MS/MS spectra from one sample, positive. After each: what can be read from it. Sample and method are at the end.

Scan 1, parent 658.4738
[81.0699, 38];[83.0857, 31];[87.0441, 26];
[89.0597, 135] C4H9O2+;[93.0699, 23];[95.0856, 32];
[101.0961, 63] C6H13O+;[107.0855, 24];[109.1012, 29];
[117.0910, 126] C6H13O2+;[133.0859, 91] C6H13O3+;[144.1022, 64];
[159.1379, 35];[175.1331, 32];[177.1122, 24];
[227.2005, 999] C14H27O2+;[236.1492, 315] C10H22NO5+;[402.2121, 42];
[420.2227, 104];[456.3685, 54];[474.3792, 120];
[640.4406, 28]
Ion formula C32H68NO12+; adduct and structure open. RT 10.6 min.

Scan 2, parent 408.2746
[79.0544, 124] C6H7+;[81.0700, 370] C6H9+;[93.0699, 999] C7H9+;
[95.0855, 155] C7H11+;[105.0699, 99] C8H9+;[107.0855, 740] C8H11+;
[109.1012, 111] C8H13+;[119.0855, 110] C9H11+;[121.1011, 650] C9H13+;
[133.1011, 107] C10H13+;[145.1011, 166] C11H13+;[147.1167, 125] C11H15+;
[149.1325, 756] C11H17+;[157.1012, 100] C12H13+;[159.1168, 255] C12H15+;
[165.0910, 375] C10H13O2+;[183.1167, 115] C14H15+;[197.1324, 198] C15H17+;
[253.1950, 659];[281.1899, 375] C20H25O+;[299.2005, 112] C20H27O2+;
[313.2161, 145] C21H29O2+
C23H38NO5+; most likely C23H34O5 as [M+NH4]+. No structure assigned. RT 10.6 min.

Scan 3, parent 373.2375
[79.0544, 144] C6H7+;[81.0700, 392] C6H9+;[91.0541, 121] C7H7+;
[93.0699, 999] C7H9+;[95.0855, 196] C7H11+;[105.0699, 126] C8H9+;
[107.0855, 739] C8H11+;[109.1013, 125] C8H13+;[119.0855, 128] C9H11+;
[121.1012, 579] C9H13+;[123.1167, 106] C9H15+;[133.1012, 104] C10H13+;
[145.1012, 159] C11H13+;[147.1168, 100] C11H15+;[149.1325, 493] C11H17+;
[159.1169, 267] C12H15+;[165.0910, 289] C10H13O2+;[197.1325, 159] C15H17+;
[253.1950, 457] C19H25+;[281.1900, 213] C20H25O+;[356.1128, 160];
[373.2356, 234] C23H33O4+ precursor
Ion formula C23H33O4+; adduct and structure open. RT 10.6 min.

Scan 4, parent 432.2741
[81.0699, 102] C6H9+;[87.0441, 81] C4H7O2+;[89.0597, 999];
[93.0699, 105] C7H9+;[95.0854, 179] C7H11+;[105.0700, 85] C8H9+;
[107.0856, 108] C8H11+;[109.1012, 97] C8H13+;[119.0854, 113] C9H11+;
[121.1011, 148] C9H13+;[133.0859, 645];[133.1005, 116] C10H13+;
[149.0962, 95] C10H13O+;[159.1166, 84] C12H15+;[161.0959, 201] C11H13O+;
[163.1115, 83] C11H15O+;[177.1124, 228];[269.1891, 205] C19H25O+;
[297.1831, 170];[315.1951, 737] C20H27O3+;[397.2359, 82] C25H33O4+;
[415.2472, 304] C25H35O5+
Tentative composition C25H38NO5+. RT 10.6 min.

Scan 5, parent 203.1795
[81.0700, 70] C6H9+;[83.0855, 13];[91.0542, 10];
[93.0701, 17] C7H9+;[95.0855, 167] C7H11+;[105.0699, 65] C8H9+;
[107.0855, 43] C8H11+;[109.1012, 103] C8H13+;[119.0855, 113] C9H11+;
[121.1012, 73] C9H13+;[123.1166, 23] C9H15+;[133.1011, 180] C10H13+;
[135.1167, 21] C10H15+;[145.1011, 13];[147.1168, 231] C11H15+;
[159.1168, 13];[161.0961, 19];[161.1325, 113] C12H17+;
[175.1481, 398] C13H19+;[185.1322, 17];[203.1794, 999] C15H23+ precursor
Ion formula C15H23+; adduct and structure open. RT 10.6 min.

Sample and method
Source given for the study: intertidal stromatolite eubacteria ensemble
Instrument: Q Exactive
Setting: stromatolite barrage pool
Method: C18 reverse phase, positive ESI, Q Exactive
Material: pool water (dissolved organic matter)
Site: S1
Data set: South African (Nov 2018) stromatolites Dissolved Organic Matter analysis of Schoenmakerskop barrage pool
